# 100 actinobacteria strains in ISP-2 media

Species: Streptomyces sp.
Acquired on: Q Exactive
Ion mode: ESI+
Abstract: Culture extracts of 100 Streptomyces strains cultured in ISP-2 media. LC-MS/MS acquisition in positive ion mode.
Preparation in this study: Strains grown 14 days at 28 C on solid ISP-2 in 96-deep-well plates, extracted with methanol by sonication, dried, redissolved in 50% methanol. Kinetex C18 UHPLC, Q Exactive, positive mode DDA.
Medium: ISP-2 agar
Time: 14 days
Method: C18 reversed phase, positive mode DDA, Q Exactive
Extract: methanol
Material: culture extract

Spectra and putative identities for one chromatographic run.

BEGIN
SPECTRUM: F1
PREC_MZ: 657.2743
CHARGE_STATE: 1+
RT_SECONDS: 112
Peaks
peak 116.071 I=19
peak 148.061 I=19
peak 157.098 I=130 = C7H13N2O2+
peak 167.082 I=35
peak 185.092 I=369 = C8H13N2O3+
peak 203.103 I=12
peak 217.082 I=22
peak 227.067 I=15
peak 235.093 I=212
peak 245.077 I=25
peak 296.125 I=25
peak 298.141 I=20
peak 314.135 I=135 = C13H20N3O6+
peak 332.146 I=999 = C13H22N3O7+
peak 333.149 I=68
peak 423.189 I=10
peak 431.214 I=15
END
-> Composition C27H41N6O13+; not identified further. Class: Peptidomimetics.

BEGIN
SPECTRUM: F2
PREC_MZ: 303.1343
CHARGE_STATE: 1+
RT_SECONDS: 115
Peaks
peak 116.071 I=11
peak 130.065 I=212 = C9H8N+
peak 131.069 I=64
peak 144.102 I=139 = C7H14NO2+
peak 146.027 I=34
peak 162.055 I=18
peak 170.061 I=13
peak 190.050 I=108 = C10H8NO3+
peak 192.033 I=27
peak 195.092 I=214 = C13H11N2+
peak 197.129 I=12
peak 207.092 I=27
peak 225.103 I=15
peak 257.186 I=19
peak 267.113 I=28
peak 285.124 I=999 = C16H17N2O3+ (loss of H2O)
peak 286.127 I=91
peak 303.134 I=712 = C16H19N2O4+ (precursor)
END
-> Ion C16H19N2O4+, likely [M+H]+ of C16H18N2O4; structure open.
Structure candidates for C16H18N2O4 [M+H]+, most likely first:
  Aspergillspin B, OCC(O)C(O)CC(O)c1nccc2c1[nH]c1ccccc12 (53%)
  something else (47%)

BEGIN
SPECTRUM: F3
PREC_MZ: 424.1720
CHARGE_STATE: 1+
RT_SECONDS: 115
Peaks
peak 120.081 I=811 = C8H10N+
peak 130.050 I=138 = C5H8NO3+
peak 148.061 I=74 = C5H10NO4+
peak 166.087 I=999 = C9H12NO2+
peak 167.090 I=48
peak 186.092 I=181 = C12H12NO+
peak 195.077 I=51 = C9H11N2O3+
peak 213.087 I=56 = C9H13N2O4+
peak 232.097 I=178 = C13H14NO3+
peak 241.082 I=290 = C10H13N2O5+
peak 242.066 I=56 = C10H12NO6+
peak 259.093 I=205 = C10H15N2O6+
peak 360.156 I=44 = C18H22N3O5+ (loss of CH2O2 + H2O)
peak 388.151 I=77 = C19H22N3O6+ (loss of 2 H2O)
peak 389.173 I=46
peak 406.162 I=606 = C19H24N3O7+ (loss of H2O)
peak 407.166 I=81
peak 424.172 I=40 = C19H26N3O8+ (precursor)
END
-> Ion C19H26N3O8+, likely [M+H]+ of C19H25N3O8; structure open. Class: Carboxylic acids and derivatives.
Structure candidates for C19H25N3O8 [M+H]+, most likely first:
  NC(CCC(=O)NC(CCC(=O)NC(Cc1ccccc1)C(=O)O)C(=O)O)C(=O)O (in silico) (16%)
  NC(CCC(=O)NC(CCC(=O)O)C(=O)NC(Cc1ccccc1)C(=O)O)C(=O)O (in silico) (3%)
  something else (81%)

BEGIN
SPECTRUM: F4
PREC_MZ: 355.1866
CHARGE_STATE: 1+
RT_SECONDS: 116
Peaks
peak 111.044 I=141 = C6H7O2+
peak 122.096 I=83 = C8H12N+
peak 129.055 I=334 = C6H9O3+
peak 137.060 I=363 = C8H9O2+
peak 138.092 I=391 = C8H12NO+
peak 140.107 I=103 = C8H14NO+
peak 154.087 I=121 = C8H12NO2+
peak 155.071 I=454 = C8H11O3+
peak 155.118 I=558 = C8H15N2O+
peak 164.108 I=80 = C10H14NO+
peak 172.097 I=140 = C8H14NO3+
peak 181.134 I=536 = C10H17N2O+
peak 201.124 I=413 = C9H17N2O3+
peak 227.140 I=999 = C11H19N2O3+
peak 264.018 I=99
peak 309.181 I=925 = C16H25N2O4+ (loss of CH2O2)
peak 310.185 I=140
peak 355.187 I=260 = C17H27N2O6+ (precursor)
END
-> Tentative composition C17H27N2O6+.
Structure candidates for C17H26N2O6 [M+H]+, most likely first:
  CC(C)CC1C(=O)N2CCCC2C2(O)OC(C(=O)O)(C(C)C)C(=O)N12 (16%)
  CC=C1NC(=O)C(C(C)C)OC(=O)C(C(C)C)NC(=O)C(C)OC1=O (in silico) (4%)
  something else (80%)

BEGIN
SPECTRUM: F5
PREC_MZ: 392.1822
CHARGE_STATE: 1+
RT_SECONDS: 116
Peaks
peak 115.087 I=56 = C5H11N2O+
peak 116.071 I=50 = C5H10NO2+
peak 120.081 I=230 = C8H10N+
peak 129.102 I=56 = C6H13N2O+
peak 134.027 I=51
peak 149.024 I=109 = C8H5O3+
peak 166.087 I=969 = C9H12NO2+
peak 186.092 I=59 = C12H12NO+
peak 209.092 I=45 = C10H13N2O3+
peak 227.103 I=368 = C10H15N2O4+
peak 232.098 I=90 = C13H14NO3+
peak 245.114 I=269 = C10H17N2O5+
peak 277.119 I=81 = C14H17N2O4+
peak 278.103 I=77 = C14H16NO5+
peak 295.129 I=971 = C14H19N2O5+ (loss of C5H7NO)
peak 296.134 I=86
peak 346.177 I=99 = C18H24N3O4+ (loss of CH2O2)
peak 392.182 I=999 = C19H26N3O6+ (precursor)
END
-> Ion C19H26N3O6+, likely [M+H]+ of C19H25N3O6; structure open. Class: Carboxylic acids and derivatives.
Structure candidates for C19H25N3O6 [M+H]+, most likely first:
  O=C(CCC(NC(=O)C1CCCN1)C(=O)O)NC(Cc1ccccc1)C(=O)O (in silico) (24%)
  something else (76%)

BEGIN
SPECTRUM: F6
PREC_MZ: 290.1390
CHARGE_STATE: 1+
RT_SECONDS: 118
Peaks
peak 130.065 I=85 = C9H8N+
peak 131.049 I=82 = C9H7O+
peak 131.069 I=98
peak 132.102 I=169 = C6H14NO2+
peak 142.087 I=126 = C7H12NO2+
peak 167.094 I=86 = C9H13NO2+•
peak 168.102 I=66 = C9H14NO2+
peak 169.086 I=145 = C9H13O3+
peak 178.087 I=247 = C10H12NO2+
peak 184.112 I=119 = C13H14N+
peak 205.111 I=61
peak 212.107 I=180 = C14H14NO+ (loss of C2H6O3)
peak 230.118 I=125 = C14H16NO2+ (loss of C2H4O2)
peak 243.171 I=69
peak 244.134 I=133 = C15H18NO2+ (loss of CH2O2)
peak 245.093 I=70
peak 272.128 I=73 = C16H18NO3+ (loss of H2O)
peak 290.139 I=999 = C16H20NO4+ (precursor)
END
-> Composition C16H20NO4+; not identified further.

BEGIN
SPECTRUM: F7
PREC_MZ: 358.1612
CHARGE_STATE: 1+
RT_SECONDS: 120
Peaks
peak 116.071 I=51 = C5H10NO2+
peak 130.065 I=104 = C9H8N+
peak 132.102 I=532 = C6H14NO2+
peak 156.081 I=55 = C11H10N+
peak 180.113 I=214 = C9H14N3O+
peak 181.061 I=133 = C8H9N2O3+
peak 199.072 I=98 = C8H11N2O4+
peak 201.124 I=47 = C9H17N2O3+
peak 208.108 I=49 = C10H14N3O2+
peak 209.056 I=79 = C9H9N2O4+
peak 226.119 I=999 = C10H16N3O3+
peak 227.067 I=145 = C9H11N2O5+
peak 227.123 I=59
peak 229.097 I=74 = C13H13N2O2+
peak 247.129 I=96 = C10H19N2O5+
peak 284.103 I=187
peak 285.124 I=48
peak 294.145 I=107 = C14H20N3O4+ (loss of CH2O2 + H2O)
END
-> Ion C15H24N3O7+, likely [M+H]+ of C15H23N3O7; structure open.

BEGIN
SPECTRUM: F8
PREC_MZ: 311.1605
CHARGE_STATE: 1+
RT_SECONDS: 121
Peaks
peak 110.060 I=70 = C6H8NO+
peak 128.071 I=614 = C6H10NO2+
peak 138.092 I=312 = C8H12NO+
peak 155.118 I=125 = C8H15N2O+
peak 156.102 I=83 = C8H14NO2+
peak 174.055 I=42
peak 184.097 I=42 = C9H14NO3+
peak 198.038 I=52
peak 202.123 I=52 = C13H16NO+
peak 206.118 I=82 = C12H16NO2+
peak 219.150 I=46 = C13H19N2O+ (loss of C2H4O4)
peak 230.118 I=71 = C14H16NO2+ (loss of CH7NO3)
peak 247.145 I=79 = C14H19N2O2+ (loss of CH2O2 + H2O)
peak 248.129 I=86 = C14H18NO3+ (loss of CH5NO2)
peak 265.155 I=999 = C14H21N2O3+ (loss of CH2O2)
peak 266.159 I=88
peak 276.123 I=38
peak 311.160 I=480 = C15H23N2O5+ (precursor)
END
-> Ion C15H23N2O5+, likely [M+H]+ of C15H22N2O5; structure open. Class: Carboxylic acids and derivatives.

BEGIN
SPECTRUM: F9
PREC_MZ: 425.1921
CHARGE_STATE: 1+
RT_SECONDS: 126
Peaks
peak 116.071 I=168 = C5H10NO2+
peak 120.081 I=81 = C8H10N+
peak 136.076 I=87 = C8H10NO+
peak 223.108 I=61 = C11H15N2O3+
peak 228.102 I=33
peak 241.119 I=36
peak 244.097 I=32
peak 246.113 I=38
peak 247.121 I=32
peak 263.139 I=261 = C14H19N2O3+
peak 264.123 I=146 = C14H18NO4+
peak 341.150 I=941 = C19H21N2O4+ (loss of CH8O4)
peak 342.154 I=126
peak 353.150 I=31
peak 371.161 I=100 = C20H23N2O5+ (loss of 3 H2O)
peak 389.171 I=999 = C20H25N2O6+ (loss of 2 H2O)
peak 390.175 I=134
peak 407.182 I=172 = C20H27N2O7+ (loss of H2O)
END
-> Ion C20H29N2O8+, likely [M+H]+ of C20H28N2O8; structure open. Class: Carboxylic acids and derivatives.
Structure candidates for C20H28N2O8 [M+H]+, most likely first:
  O=C(CNC(Cc1ccccc1)C(=O)N1CCCC1C(=O)O)C(O)C(O)C(O)CO (in silico) (16%)
  O=C(O)C1CCCN1C(=O)C(Cc1ccccc1)NCC1(O)OC(CO)C(O)C1O (in silico) (3%)
  something else (81%)

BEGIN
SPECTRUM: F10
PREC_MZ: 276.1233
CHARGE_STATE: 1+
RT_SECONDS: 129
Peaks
peak 103.054 I=26
peak 107.049 I=35
peak 116.071 I=137 = C5H10NO2+
peak 128.071 I=31
peak 131.049 I=98 = C9H7O+
peak 164.071 I=154 = C9H10NO2+
peak 184.076 I=999 = C12H10NO+ (loss of C3H8O3)
peak 184.113 I=38
peak 185.079 I=78
peak 190.087 I=33
peak 191.094 I=39
peak 202.087 I=35
peak 212.107 I=86 = C14H14NO+ (loss of CH2O2 + H2O)
peak 230.082 I=513 = C13H12NO3+ (loss of C2H6O)
peak 230.118 I=98 = C14H16NO2+ (loss of CH2O2)
peak 231.085 I=40
peak 258.113 I=57 = C15H16NO3+ (loss of H2O)
peak 276.123 I=489 = C15H18NO4+ (precursor)
END
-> Level 4: C15H18NO4+.

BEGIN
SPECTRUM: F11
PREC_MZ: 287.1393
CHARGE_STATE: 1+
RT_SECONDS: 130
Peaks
peak 116.071 I=40 = C5H10NO2+
peak 128.071 I=68 = C6H10NO2+
peak 128.082 I=18
peak 156.077 I=24
peak 174.088 I=123
peak 181.134 I=18
peak 197.129 I=15
peak 199.134 I=19
peak 209.108 I=20
peak 227.139 I=99
peak 241.155 I=15
peak 244.097 I=17
peak 245.140 I=14
peak 251.118 I=34
peak 269.091 I=23
peak 269.129 I=999 = C16H17N2O2+ (loss of H2O)
peak 270.132 I=85
peak 287.139 I=551 = C16H19N2O3+ (precursor)
END
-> Tentative composition C16H19N2O3+.
Structure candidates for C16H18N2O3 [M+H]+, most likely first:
  OCC(O)C(O)CCc1nccc2c1[nH]c1ccccc12 (in silico) (12%)
  Epiisopiloturine, Cn1cnc(CC2COC(=O)C2C(O)c2ccccc2)c1 (5%)
  Pilosine, Cn1cncc1CC1COC(=O)C1C(O)c1ccccc1 (4%)
  something else (79%)

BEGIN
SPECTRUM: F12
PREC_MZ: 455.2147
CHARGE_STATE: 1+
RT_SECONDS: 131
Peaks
peak 102.055 I=440 = C4H8NO2+
peak 118.086 I=123 = C5H12NO2+
peak 181.097 I=347 = C9H13N2O2+
peak 182.101 I=20
peak 183.113 I=634 = C9H15N2O2+
peak 184.117 I=38
peak 191.082 I=43 = C10H11N2O2+
peak 201.124 I=30
peak 209.093 I=413 = C10H13N2O3+
peak 210.096 I=27
peak 211.108 I=74 = C10H15N2O3+
peak 229.119 I=999 = C10H17N2O4+
peak 230.123 I=62
peak 247.130 I=37
peak 310.140 I=22
peak 338.135 I=303 = C15H20N3O6+
peak 339.139 I=25
peak 409.208 I=23
END
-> Composition C20H31N4O8+; not identified further.

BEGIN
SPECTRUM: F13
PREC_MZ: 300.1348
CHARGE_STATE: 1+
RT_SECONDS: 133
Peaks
peak 139.087 I=86 = C7H11N2O+
peak 143.094 I=61
peak 155.082 I=138 = C7H11N2O2+
peak 157.076 I=109 = C10H9N2+
peak 167.082 I=135 = C8H11N2O2+
peak 172.007 I=117
peak 175.087 I=192 = C10H11N2O+
peak 179.082 I=69 = C9H11N2O2+
peak 183.059 I=41
peak 185.071 I=44 = C11H9N2O+
peak 193.139 I=39
peak 254.129 I=195 = C15H16N3O+ (loss of CH2O2)
peak 255.113 I=283 = C15H15N2O2+ (loss of CH3NO)
peak 282.124 I=999 = C16H16N3O2+ (loss of H2O)
peak 283.076 I=66
peak 283.108 I=721 = C16H15N2O3+ (loss of NH3)
peak 283.127 I=105
peak 300.135 I=670 = C16H18N3O3+ (precursor)
END
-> Ion C16H18N3O3+, likely [M+H]+ of C16H17N3O3; structure open.
Structure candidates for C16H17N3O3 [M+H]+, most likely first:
  O=C1C2CC3(O)c4ccccc4NC3N2C(=O)C2CCCN12 (29%)
  something else (71%)

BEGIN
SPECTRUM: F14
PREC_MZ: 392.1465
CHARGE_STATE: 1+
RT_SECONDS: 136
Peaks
peak 120.081 I=64 = C8H10N+
peak 149.024 I=22
peak 166.087 I=48 = C9H12NO2+
peak 209.056 I=42 = C9H9N2O4+
peak 214.098 I=223 = C12H12N3O+
peak 214.122 I=17
peak 215.101 I=15
peak 227.067 I=47 = C9H11N2O5+
peak 231.113 I=16
peak 242.093 I=39
peak 260.103 I=999 = C13H14N3O3+
peak 260.127 I=20
peak 261.107 I=82
peak 267.079 I=19
peak 285.090 I=16
peak 311.069 I=132
peak 329.080 I=101
peak 352.096 I=85
END
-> Ion C18H22N3O7+, likely [M+H]+ of C18H21N3O7; structure open.
Structure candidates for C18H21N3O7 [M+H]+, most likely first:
  O=C(NC(Cc1ccccc1)C(=O)O)c1cn(C2OC(CO)C(O)C2O)cn1 (in silico) (12%)
  something else (88%)

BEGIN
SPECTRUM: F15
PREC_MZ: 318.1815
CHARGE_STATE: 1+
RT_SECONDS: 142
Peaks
peak 112.076 I=18
peak 120.081 I=23
peak 126.092 I=60 = C7H12NO+
peak 129.102 I=25
peak 130.065 I=17
peak 175.087 I=22
peak 203.082 I=22
peak 231.149 I=45 = C14H19N2O+ (loss of C3H5NO2)
peak 255.077 I=20
peak 258.160 I=92 = C15H20N3O+ (loss of C2H4O2)
peak 259.145 I=999 = C15H19N2O2+ (loss of C2H5NO)
peak 260.148 I=85
peak 273.087 I=37
peak 276.171 I=804 = C15H22N3O2+ (loss of C2H2O)
peak 277.175 I=77
peak 290.187 I=22
peak 300.171 I=32
peak 318.182 I=693 = C17H24N3O3+ (precursor)
END
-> Ion C17H24N3O3+, likely [M+H]+ of C17H23N3O3; structure open. Class: Carboxylic acids and derivatives.
Structure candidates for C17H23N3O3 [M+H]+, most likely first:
  CC(=O)NCCCCC1NC(=O)C(Cc2ccccc2)NC1=O (in silico) (17%)
  something else (83%)

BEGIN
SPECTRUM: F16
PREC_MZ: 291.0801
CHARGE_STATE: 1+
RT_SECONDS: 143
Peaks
peak 100.022 I=75 = C4H6NS+
peak 118.065 I=18
peak 128.017 I=32
peak 130.065 I=85 = C9H8N+
peak 146.027 I=999 = C5H8NO2S+
peak 147.031 I=23
peak 156.081 I=26
peak 169.086 I=19
peak 174.022 I=18
peak 174.055 I=31
peak 190.032 I=53 = C10H8NOS+
peak 229.080 I=322 = C13H13N2S+ (loss of CH2O3)
peak 230.083 I=22
peak 245.075 I=166 = C13H13N2OS+ (loss of CH2O2)
peak 247.090 I=23
peak 273.070 I=547 = C14H13N2O2S+ (loss of H2O)
peak 274.073 I=42
peak 291.080 I=102 = C14H15N2O3S+ (precursor)
END
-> Ion C14H15N2O3S+, likely [M+H]+ of C14H14N2O3S; structure open.

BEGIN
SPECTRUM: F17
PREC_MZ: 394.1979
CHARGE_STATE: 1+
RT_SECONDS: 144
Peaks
peak 100.039 I=49 = C4H6NO2+
peak 120.081 I=139 = C8H10N+
peak 128.107 I=211 = C7H14NO+
peak 139.123 I=53 = C8H15N2+
peak 166.087 I=189 = C9H12NO2+
peak 167.118 I=57 = C9H15N2O+
peak 182.081 I=47 = C9H12NO3+
peak 185.129 I=67 = C9H17N2O2+
peak 195.113 I=60 = C10H15N2O2+
peak 213.124 I=56 = C10H17N2O3+
peak 229.082 I=102 = C9H13N2O5+
peak 229.119 I=128 = C10H17N2O4+
peak 235.108 I=251 = C12H15N2O3+
peak 242.082 I=46
peak 281.114 I=999 = C13H17N2O5+
peak 282.117 I=100
peak 295.129 I=75 = C14H19N2O5+ (loss of C5H9NO)
peak 394.197 I=192 = C19H28N3O6+ (precursor)
END
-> Ion C19H28N3O6+, likely [M+H]+ of C19H27N3O6; structure open.

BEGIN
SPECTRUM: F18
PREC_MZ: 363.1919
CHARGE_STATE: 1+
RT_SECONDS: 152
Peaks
peak 103.054 I=121 = C8H7+
peak 117.070 I=393 = C9H9+
peak 119.086 I=121 = C9H11+
peak 121.065 I=73 = C8H9O+
peak 134.027 I=215
peak 136.112 I=65 = C9H14N+
peak 138.092 I=287 = C8H12NO+
peak 145.065 I=80 = C10H9O+
peak 155.118 I=687 = C8H15N2O+
peak 163.076 I=999 = C10H11O2+
peak 164.079 I=59
peak 180.102 I=409 = C10H14NO2+
peak 201.124 I=533 = C9H17N2O3+
peak 273.197 I=128 = C17H25N2O+ (loss of C2H2O4)
peak 317.187 I=440 = C18H25N2O3+ (loss of CH2O2)
peak 318.190 I=52
peak 319.202 I=67 = C18H27N2O3+ (loss of CO2)
peak 363.192 I=426 = C19H27N2O5+ (precursor)
END
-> Ion C19H27N2O5+, likely [M+H]+ of C19H26N2O5; structure open.

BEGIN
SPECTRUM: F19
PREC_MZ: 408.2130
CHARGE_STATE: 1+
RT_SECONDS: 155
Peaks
peak 114.055 I=31
peak 116.071 I=28
peak 120.081 I=284 = C8H10N+
peak 166.087 I=999 = C9H12NO2+
peak 167.090 I=60
peak 186.092 I=42 = C12H12NO+
peak 214.123 I=29
peak 232.098 I=42 = C13H14NO3+
peak 243.134 I=76 = C11H19N2O4+
peak 260.129 I=32
peak 261.145 I=92 = C11H21N2O5+
peak 277.119 I=59 = C14H17N2O4+
peak 278.103 I=83 = C14H16NO5+
peak 295.129 I=922 = C14H19N2O5+
peak 296.133 I=87
peak 343.141 I=49
peak 362.208 I=59 = C19H28N3O4+ (loss of CH2O2)
peak 408.214 I=180 = C20H30N3O6+ (precursor)
END
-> Ion C20H30N3O6+, likely [M+H]+ of C20H29N3O6; structure open.
Structure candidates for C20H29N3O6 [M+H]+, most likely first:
  CCC(C)C(N)C(=O)NC(CCC(=O)NC(Cc1ccccc1)C(=O)O)C(=O)O (in silico) (13%)
  CC(C)CC(N)C(=O)NC(CCC(=O)NC(Cc1ccccc1)C(=O)O)C(=O)O (in silico) (7%)
  something else (80%)

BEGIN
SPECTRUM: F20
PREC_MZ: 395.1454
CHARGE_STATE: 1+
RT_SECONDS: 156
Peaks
peak 118.050 I=46 = C4H8NO3+
peak 120.081 I=939 = C8H10N+
peak 121.084 I=48
peak 130.050 I=450 = C5H8NO3+
peak 138.055 I=112 = C7H8NO2+
peak 166.050 I=179 = C8H8NO3+
peak 166.087 I=602 = C9H12NO2+
peak 167.090 I=40
peak 184.061 I=150 = C8H10NO4+
peak 186.092 I=999 = C12H12NO+
peak 187.095 I=75
peak 212.056 I=198 = C9H10NO5+
peak 230.066 I=86 = C9H12NO6+
peak 232.097 I=656 = C13H14NO3+
peak 233.101 I=54
peak 295.129 I=53 = C14H19N2O5+
peak 331.129 I=78 = C17H19N2O5+ (loss of CH2O2 + H2O)
peak 349.140 I=60 = C17H21N2O6+ (loss of CH2O2)
END
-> Ion C18H23N2O8+, likely [M+H]+ of C18H22N2O8; structure open.
Structure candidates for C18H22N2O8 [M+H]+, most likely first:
  O=C(O)CCC(=O)NC(CCC(=O)NC(Cc1ccccc1)C(=O)O)C(=O)O (in silico) (16%)
  something else (84%)

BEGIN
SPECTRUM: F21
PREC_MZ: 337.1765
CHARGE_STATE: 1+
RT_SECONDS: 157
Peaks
peak 119.049 I=86 = C8H7O+
peak 120.081 I=50 = C8H10N+
peak 121.065 I=55 = C8H9O+
peak 136.076 I=396 = C8H10NO+
peak 138.092 I=505 = C8H12NO+
peak 154.087 I=205 = C8H12NO2+
peak 155.118 I=87 = C8H15N2O+
peak 156.102 I=82 = C8H14NO2+
peak 184.097 I=31
peak 192.102 I=37
peak 214.123 I=37
peak 256.134 I=89 = C16H18NO2+ (loss of CH7NO3)
peak 273.160 I=196 = C16H21N2O2+ (loss of CH2O2 + H2O)
peak 274.144 I=84 = C16H20NO3+ (loss of CH5NO2)
peak 291.171 I=999 = C16H23N2O3+ (loss of CH2O2)
peak 292.174 I=111
peak 319.166 I=53 = C17H23N2O4+ (loss of H2O)
peak 337.176 I=164 = C17H25N2O5+ (precursor)
END
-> Ion C17H25N2O5+, likely [M+H]+ of C17H24N2O5; structure open.

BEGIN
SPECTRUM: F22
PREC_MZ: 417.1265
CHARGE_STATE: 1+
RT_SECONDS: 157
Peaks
peak 116.071 I=278 = C5H10NO2+
peak 120.081 I=50 = C8H10N+
peak 134.027 I=51
peak 152.032 I=237 = C5H7NNaO3+
peak 160.043 I=50
peak 170.060 I=149 = C11H8NO+
peak 188.069 I=436 = C9H11NNaO2+
peak 215.082 I=93 = C12H11N2O2+
peak 235.072 I=161
peak 252.048 I=422 = C9H11NNaO6+
peak 254.079 I=106 = C13H13NNaO3+
peak 270.059 I=496 = C9H13NNaO7+
peak 274.119 I=121
peak 284.104 I=60 = C17H16O4+•
peak 299.101 I=119 = C14H16N2NaO4+
peak 317.112 I=500
peak 318.114 I=75
peak 417.128 I=999 = C18H22N2NaO8+ (precursor)
END
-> Ion C18H22N2NaO8+, likely [M+Na]+ of C18H22N2O8; structure open. Class: Carboxylic acids and derivatives. This ion alone may not settle the call.

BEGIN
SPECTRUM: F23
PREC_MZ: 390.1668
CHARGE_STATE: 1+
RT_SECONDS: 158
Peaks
peak 138.092 I=196 = C8H12NO+
peak 166.087 I=172 = C9H12NO2+
peak 181.097 I=385 = C9H13N2O2+
peak 190.053 I=261
peak 199.054 I=339
peak 213.069 I=268 = C17H9+
peak 227.118 I=239 = C14H15N2O+
peak 245.129 I=959 = C14H17N2O2+
peak 246.134 I=200
peak 247.108 I=255 = C13H15N2O3+
peak 255.113 I=620 = C15H15N2O2+
peak 293.114 I=997 = C14H17N2O5+ (loss of C5H7NO)
peak 343.165 I=267
peak 347.160 I=219 = C18H23N2O5+ (loss of HNCO)
peak 353.150 I=482
peak 354.153 I=186
peak 373.140 I=999 = C19H21N2O6+ (loss of NH3)
peak 390.167 I=754 = C19H24N3O6+ (precursor)
END
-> Composition C19H24N3O6+; not identified further.

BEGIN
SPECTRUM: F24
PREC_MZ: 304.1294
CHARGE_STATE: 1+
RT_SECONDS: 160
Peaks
peak 100.039 I=23
peak 102.055 I=17
peak 120.081 I=30
peak 130.065 I=27
peak 132.081 I=28
peak 146.060 I=60 = C9H8NO+
peak 159.092 I=437 = C10H11N2+
peak 160.095 I=26
peak 169.076 I=13
peak 170.060 I=16
peak 187.087 I=140 = C11H11N2O+
peak 188.071 I=999 = C11H10NO2+
peak 189.074 I=53
peak 205.097 I=222 = C11H13N2O2+ (loss of C4H5NO2)
peak 206.101 I=12
peak 217.098 I=29
peak 262.119 I=14
peak 286.120 I=17
END
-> Ion C15H18N3O4+, likely [M+H]+ of C15H17N3O4; structure open. Class: Carboxylic acids and derivatives.
Structure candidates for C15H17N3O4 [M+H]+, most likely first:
  CC(=O)NCC(=O)NC(Cc1c[nH]c2ccccc12)C(=O)O (in silico) (18%)
  something else (82%)

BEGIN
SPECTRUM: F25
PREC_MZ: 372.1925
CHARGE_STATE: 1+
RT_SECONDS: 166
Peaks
peak 100.076 I=15
peak 105.070 I=13
peak 116.071 I=29
peak 120.081 I=35
peak 128.071 I=244 = C6H10NO2+
peak 130.065 I=19
peak 132.081 I=271 = C9H10N+
peak 165.066 I=13
peak 201.139 I=999 = C13H17N2+
peak 202.142 I=72
peak 229.134 I=518 = C14H17N2O+
peak 230.138 I=31
peak 257.129 I=553 = C15H17N2O2+
peak 258.132 I=43
peak 275.139 I=283 = C15H19N2O3+ (loss of C5H7NO)
peak 276.142 I=17
peak 326.135 I=22
peak 372.192 I=76 = C20H26N3O4+ (precursor)
END
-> Ion C20H26N3O4+, likely [M+H]+ of C20H25N3O4; structure open. Class: Carboxylic acids and derivatives.

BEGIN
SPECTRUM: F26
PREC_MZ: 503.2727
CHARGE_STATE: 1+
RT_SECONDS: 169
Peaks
peak 116.071 I=23
peak 129.102 I=38
peak 130.050 I=24
peak 132.102 I=371 = C6H14NO2+
peak 134.027 I=17
peak 159.092 I=17
peak 175.087 I=24
peak 198.113 I=58 = C10H16NO3+
peak 215.139 I=18
peak 225.124 I=45 = C11H17N2O3+
peak 243.134 I=145 = C11H19N2O4+
peak 244.119 I=63 = C11H18NO5+
peak 261.145 I=999 = C11H21N2O5+
peak 262.149 I=49
peak 316.166 I=93
peak 328.223 I=59 = C16H30N3O4+
peak 374.229 I=263 = C17H32N3O6+
peak 375.233 I=29
END
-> Ion C22H39N4O9+, likely [M+H]+ of C22H38N4O9; structure open.
Structure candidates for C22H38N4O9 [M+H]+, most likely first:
  CC(C)CC(NC(=O)CCC(NC(=O)C(CC(C)C)NC(=O)CCC(N)C(=O)O)C(=O)O)C(=O)O (in silico) (12%)
  something else (88%)

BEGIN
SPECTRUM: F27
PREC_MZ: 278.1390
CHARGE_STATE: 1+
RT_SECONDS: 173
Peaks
peak 100.039 I=307 = C4H6NO2+
peak 107.049 I=328 = C7H7O+
peak 114.055 I=538 = C5H8NO2+
peak 120.081 I=324 = C8H10N+
peak 128.071 I=935 = C6H10NO2+
peak 129.070 I=264 = C10H9+
peak 166.087 I=456 = C9H12NO2+
peak 169.101 I=302 = C13H13+
peak 171.081 I=277 = C12H11O+
peak 171.117 I=288 = C13H15+
peak 189.091 I=261 = C12H13O2+ (loss of C3H7NO2)
peak 197.096 I=604 = C14H13O+ (loss of CH7NO3)
peak 214.123 I=761 = C14H16NO+ (loss of CH2O2 + H2O)
peak 215.107 I=262 = C14H15O2+ (loss of CH5NO2)
peak 225.091 I=366 = C15H13O2+ (loss of 2 H2O + NH3)
peak 232.134 I=999 = C14H18NO2+ (loss of CH2O2)
peak 260.128 I=314 = C15H18NO3+ (loss of H2O)
peak 278.139 I=847 = C15H20NO4+ (precursor)
END
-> Composition C15H20NO4+; not identified further.

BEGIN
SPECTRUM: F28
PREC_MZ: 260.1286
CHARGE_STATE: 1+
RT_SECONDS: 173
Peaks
peak 100.039 I=92 = C4H6NO2+
peak 107.049 I=105 = C7H7O+
peak 114.055 I=77 = C5H8NO2+
peak 120.081 I=50 = C8H10N+
peak 128.034 I=64 = C5H6NO3+
peak 131.049 I=52 = C9H7O+
peak 133.065 I=68 = C9H9O+
peak 166.087 I=73 = C9H12NO2+ (loss of C6H6O)
peak 168.102 I=80 = C9H14NO2+ (loss of C6H4O)
peak 171.081 I=76 = C12H11O+ (loss of C3H7NO2)
peak 173.096 I=145 = C12H13O+ (loss of C3H5NO2)
peak 196.097 I=192 = C10H14NO3+ (loss of C5H4)
peak 197.096 I=171 = C14H13O+ (loss of CH5NO2)
peak 214.108 I=121
peak 214.123 I=265 = C14H16NO+ (loss of CH2O2)
peak 225.092 I=100 = C15H13O2+ (loss of H2O + NH3)
peak 243.102 I=74 = C15H15O3+ (loss of NH3)
peak 260.129 I=999 = C15H18NO3+ (precursor)
END
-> Composition C15H18NO3+; not identified further.

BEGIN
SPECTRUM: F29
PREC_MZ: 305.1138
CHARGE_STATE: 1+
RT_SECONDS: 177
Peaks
peak 101.024 I=68 = C4H5O3+ (piece *C(=O)CCC(=O)O)
peak 130.065 I=318 = C9H8N+ indolylmethyl (quinolinium)
peak 146.060 I=106 = C9H8NO+
peak 159.092 I=451 = C10H11N2+ tryptophan immonium
peak 170.060 I=59 = C11H8NO+
peak 174.066 I=129
peak 187.087 I=68 = C11H11N2O+
peak 188.071 I=999 = C11H10NO2+ (piece *C(Cc1c[nH]c2ccccc12)C(=O)O)
peak 189.074 I=61
peak 205.098 I=100 = C11H13N2O2+ (piece *NC(Cc1c[nH]c2ccccc12)C(=O)O)
peak 241.098 I=240 = C14H13N2O2+ (loss of CH2O2 + H2O)
peak 242.027 I=76
peak 244.043 I=59
peak 259.108 I=555 = C14H15N2O3+ (loss of CH2O2)
peak 260.112 I=43
peak 269.093 I=81 = C15H13N2O3+ (loss of 2 H2O)
peak 287.103 I=99 = C15H15N2O4+ (loss of H2O)
peak 288.033 I=30
END
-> 2-(3-carboxypropanoylamino)-3-indol-3-ylpropanoic acid, C15H16N2O5, [M+H]+, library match (level 2). SMILES O=C(O)CCC(=O)NC(Cc1c[nH]c2ccccc12)C(=O)O
